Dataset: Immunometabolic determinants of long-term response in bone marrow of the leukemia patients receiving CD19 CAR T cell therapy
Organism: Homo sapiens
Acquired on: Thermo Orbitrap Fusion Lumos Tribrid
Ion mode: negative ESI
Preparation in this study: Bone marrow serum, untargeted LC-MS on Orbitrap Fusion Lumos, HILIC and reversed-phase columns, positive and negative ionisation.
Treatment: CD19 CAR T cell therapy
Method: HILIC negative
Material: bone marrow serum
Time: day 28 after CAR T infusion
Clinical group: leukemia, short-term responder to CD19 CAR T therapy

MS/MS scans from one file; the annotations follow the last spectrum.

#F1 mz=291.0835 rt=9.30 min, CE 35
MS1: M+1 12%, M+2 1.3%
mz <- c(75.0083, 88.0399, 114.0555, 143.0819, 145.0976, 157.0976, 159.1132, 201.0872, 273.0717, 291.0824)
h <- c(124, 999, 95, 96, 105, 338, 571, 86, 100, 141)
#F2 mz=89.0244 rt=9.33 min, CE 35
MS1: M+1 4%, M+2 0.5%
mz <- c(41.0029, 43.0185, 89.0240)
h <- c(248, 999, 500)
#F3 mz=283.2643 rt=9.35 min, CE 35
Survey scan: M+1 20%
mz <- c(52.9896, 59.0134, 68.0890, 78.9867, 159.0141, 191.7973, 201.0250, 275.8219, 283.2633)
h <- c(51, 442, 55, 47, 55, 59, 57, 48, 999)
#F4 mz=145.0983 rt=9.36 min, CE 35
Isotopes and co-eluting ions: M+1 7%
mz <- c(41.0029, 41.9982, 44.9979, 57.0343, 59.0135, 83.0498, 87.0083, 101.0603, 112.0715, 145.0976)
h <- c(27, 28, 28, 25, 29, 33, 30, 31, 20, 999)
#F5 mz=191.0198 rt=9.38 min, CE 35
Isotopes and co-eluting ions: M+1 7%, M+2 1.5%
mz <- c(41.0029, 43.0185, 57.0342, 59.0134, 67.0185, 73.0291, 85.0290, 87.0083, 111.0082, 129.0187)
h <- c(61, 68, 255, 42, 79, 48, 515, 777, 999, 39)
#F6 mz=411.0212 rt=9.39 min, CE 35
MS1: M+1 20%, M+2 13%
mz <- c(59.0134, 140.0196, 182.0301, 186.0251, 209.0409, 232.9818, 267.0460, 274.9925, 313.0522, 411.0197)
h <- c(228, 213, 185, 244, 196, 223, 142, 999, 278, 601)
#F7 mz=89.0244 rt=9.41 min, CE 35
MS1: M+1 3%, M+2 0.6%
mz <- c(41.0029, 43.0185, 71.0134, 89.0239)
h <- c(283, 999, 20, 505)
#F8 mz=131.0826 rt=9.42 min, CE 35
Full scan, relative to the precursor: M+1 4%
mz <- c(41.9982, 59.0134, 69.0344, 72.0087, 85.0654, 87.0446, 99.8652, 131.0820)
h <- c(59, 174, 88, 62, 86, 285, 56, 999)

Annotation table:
F1 (291.0835): EDTA, C10H16N2O8, [M-H]-, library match (level 2). SMILES O=C(O)CN(CCN(CC(=O)O)CC(=O)O)CC(=O)O.
Annotated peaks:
  75.0083 = C2H3O3-
  88.0399 = C3H6NO2-
  114.0555 = C5H8NO2-
  143.0819 = C6H11N2O2-
  145.0976 = C6H13N2O2-
  157.0976 = C7H13N2O2-
  159.1132 = C7H15N2O2-
  201.0872 = C8H13N2O4-
  273.0717 = C10H13N2O7-
  291.0824 = C10H15N2O8- precursor
F2 (89.0244): Composition C3H5O3-; not identified further.
Annotated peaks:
  41.0029 = C2HO-
  43.0185 = C2H3O-
  89.0240 = C3H5O3- precursor
F3 (283.2643): Ion C18H35O2-, likely [M-H]- of C18H36O2; structure open.
Annotated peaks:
  59.0134 = C2H3O2-
  283.2633 = C18H35O2- precursor
Ranked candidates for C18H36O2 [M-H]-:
  Palmityl acetate, CCCCCCCCCCCCCCCCOC(C)=O (30%)
  not listed (70%)
F4 (145.0983): Composition C6H13N2O2-; not identified further. Confidence 0.98.
Annotated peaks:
  41.0029 = C2HO-
  41.9982 = CNO-
  44.9979 = CHO2-
  57.0343 = C3H5O-
  59.0135 = C2H3O2-
  83.0498 = C5H7O-
  101.0603 = C5H9O2-
  145.0976 = C6H13N2O2- precursor
F5 (191.0198): Level 2: Citric acid | C6H8O7 | [M-H]- | O=C(O)CC(O)(CC(=O)O)C(=O)O.
Annotated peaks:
  41.0029 = C2HO-
  43.0185 = C2H3O-
  57.0342 = C3H5O-
  59.0134 = C2H3O2- acetate or sugar cross-ring ion
  67.0185 = C4H3O-
  85.0290 = C4H5O2-
  87.0083 = C3H3O3-
  111.0082 = C5H3O3-
  129.0187 = C5H5O4-
F6 (411.0212): Not annotated.
F7 (89.0244): Composition C3H5O3-; not identified further. Possibly formed in the source. Confidence 1.00.
Annotated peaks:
  41.0029 = C2HO-
  43.0185 = C2H3O-
  89.0239 = C3H5O3- precursor
F8 (131.0826): Composition C5H11N2O2-; not identified further. Confidence 1.00.
Annotated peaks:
  41.9982 = CNO-
  59.0134 = C2H3O2-
  69.0344 = C4H5O-
  72.0087 = C2H2NO2-
  87.0446 = C4H7O2-
  131.0820 = C5H11N2O2- precursor
